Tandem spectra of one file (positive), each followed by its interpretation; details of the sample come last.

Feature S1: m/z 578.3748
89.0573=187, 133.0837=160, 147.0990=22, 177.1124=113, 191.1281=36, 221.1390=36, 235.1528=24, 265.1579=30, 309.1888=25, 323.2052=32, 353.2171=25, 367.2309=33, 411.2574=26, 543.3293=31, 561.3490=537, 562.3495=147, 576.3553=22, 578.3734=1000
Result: C25H56NO13+; most likely C25H52O13 as [M+NH4]+. No structure assigned. Class: Organooxygen compounds. tR 2.9 min.
Candidates for C25H52O13 [M+NH4]+, with the chance of each: COCCOCCOCCOCCOCCOCCOCCOCCOCCOCCOCCOCCO (0.53); none of these (0.47)
Assigned peaks: m/z 578.3734 precursor; m/z 561.3490 C25H53O13+; m/z 265.1579 C19H21O+; m/z 235.1528 C11H23O5+; m/z 191.1281 C9H19O4+

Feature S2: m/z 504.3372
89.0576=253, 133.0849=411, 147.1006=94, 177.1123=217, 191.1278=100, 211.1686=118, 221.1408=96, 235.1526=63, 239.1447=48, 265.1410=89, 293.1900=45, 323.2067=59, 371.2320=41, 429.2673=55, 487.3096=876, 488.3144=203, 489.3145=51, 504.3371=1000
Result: C22H50NO11+; most likely C22H46O11 as [M+NH4]+. No structure assigned. Class: Organooxygen compounds. tR 2.9 min.
Candidates for C22H46O11 [M+NH4]+, with the chance of each: CC(O)COC(C)COCCOCCOCCOCCOCCOCCOCCOCCO (in silico) (0.06); COCCOCCOCCOCCOCCOCCOCCOCCOCCOCCCO (0.06); COCCOCCOCCOCCOCCOCCOCCOCCOCCOCCOC (0.05); none of these (0.83)
Assigned peaks: m/z 504.3371 precursor; m/z 487.3096 C22H47O11+; m/z 429.2673 C19H41O10+; m/z 221.1408 C13H19NO2+•; m/z 211.1686 C13H23O2+; m/z 191.1278 C9H19O4+; m/z 147.1006 C7H15O3+; m/z 133.0849 C6H13O3+

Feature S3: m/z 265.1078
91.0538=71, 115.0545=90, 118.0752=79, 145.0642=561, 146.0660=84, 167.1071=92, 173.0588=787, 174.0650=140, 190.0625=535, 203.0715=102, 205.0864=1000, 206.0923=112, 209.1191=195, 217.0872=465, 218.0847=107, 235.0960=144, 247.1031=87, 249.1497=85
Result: Composition C14H17O5+; not identified further. tR 2.9 min.
Assigned peaks: m/z 235.0960 C13H15O4+; m/z 205.0864 C12H13O3+; m/z 190.0625 C11H10O3+•; m/z 173.0588 C11H9O2+; m/z 167.1071 C10H15O2+; m/z 145.0642 C10H9O+; m/z 115.0545 C9H7+; m/z 91.0538 C7H7+

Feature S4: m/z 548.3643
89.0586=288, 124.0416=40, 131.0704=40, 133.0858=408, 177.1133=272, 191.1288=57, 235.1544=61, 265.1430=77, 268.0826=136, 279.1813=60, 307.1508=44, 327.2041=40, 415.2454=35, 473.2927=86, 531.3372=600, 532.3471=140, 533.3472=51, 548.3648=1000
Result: Composition C24H54NO12+; not identified further. Another ion of the same compound would help confirm this. tR 3.0 min.
Assigned peaks: m/z 548.3648 precursor; m/z 531.3372 C24H51O12+; m/z 265.1430 C15H21O4+; m/z 235.1544 C11H23O5+; m/z 133.0858 C6H13O3+; m/z 131.0704 C6H11O3+; m/z 89.0586 C4H9O2+

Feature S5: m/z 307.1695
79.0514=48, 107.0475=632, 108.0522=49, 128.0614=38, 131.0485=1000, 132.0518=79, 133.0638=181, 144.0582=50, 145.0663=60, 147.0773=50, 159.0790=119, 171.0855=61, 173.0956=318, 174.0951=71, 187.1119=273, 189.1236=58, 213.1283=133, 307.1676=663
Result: Composition C21H23O2+; not identified further. Possibly formed in the source. tR 3.5 min.
Assigned peaks: m/z 307.1676 precursor; m/z 187.1119 C13H15O+; m/z 173.0956 C12H13O+; m/z 133.0638 C9H9O+; m/z 131.0485 C9H7O+

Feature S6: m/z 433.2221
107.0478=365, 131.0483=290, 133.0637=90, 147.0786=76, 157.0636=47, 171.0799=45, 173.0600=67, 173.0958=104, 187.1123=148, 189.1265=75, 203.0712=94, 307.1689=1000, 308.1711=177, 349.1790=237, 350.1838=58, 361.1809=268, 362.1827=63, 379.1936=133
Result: C24H33O7+; most likely C24H32O7 as [M+H]+. No structure assigned. tR 3.5 min.
Assigned peaks: m/z 349.1790 C23H25O3+; m/z 307.1689 C21H23O2+; m/z 189.1265 C13H17O+; m/z 187.1123 C13H15O+; m/z 173.0958 C12H13O+; m/z 173.0600 C11H9O2+; m/z 171.0799 C12H11O+; m/z 157.0636 C11H9O+; m/z 133.0637 C9H9O+; m/z 131.0483 C9H7O+

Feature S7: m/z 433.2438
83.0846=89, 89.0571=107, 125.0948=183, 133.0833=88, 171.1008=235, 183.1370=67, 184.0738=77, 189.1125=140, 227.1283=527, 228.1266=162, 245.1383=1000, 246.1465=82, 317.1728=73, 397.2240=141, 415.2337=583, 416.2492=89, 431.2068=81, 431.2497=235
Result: Best ion formula, uncertain: C21H37O9+. tR 4.1 min.
Assigned peaks: m/z 245.1383 C12H21O5+; m/z 227.1283 C12H19O4+; m/z 189.1125 C9H17O4+; m/z 183.1370 C11H19O2+; m/z 171.1008 C9H15O3+; m/z 83.0846 C6H11+

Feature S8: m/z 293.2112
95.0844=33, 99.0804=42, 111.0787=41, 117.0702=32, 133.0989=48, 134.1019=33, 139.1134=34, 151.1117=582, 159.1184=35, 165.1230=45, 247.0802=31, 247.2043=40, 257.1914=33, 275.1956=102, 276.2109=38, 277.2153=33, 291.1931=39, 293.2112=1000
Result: Composition C18H29O3+; not identified further. tR 5.5 min.
Candidates for C18H28O3 [M+H]+, with the chance of each: Mueggelone, CCC=CCC1OC1C=CC1CCCCCCCC(=O)O1 (0.19); 12,13(S)-EOTrE, CCC=CCC1OC1=CC=CCCCCCCCC(=O)O (0.10); CC1=CCCC(O)C2OC(C1)C1C(=O)CCC(C(C)C)C21 (0.04); none of these (0.67)
Assigned peaks: m/z 293.2112 precursor; m/z 247.2043 C17H27O+; m/z 151.1117 C10H15O+; m/z 117.0702 C9H9+; m/z 99.0804 C6H11O+; m/z 95.0844 C7H11+
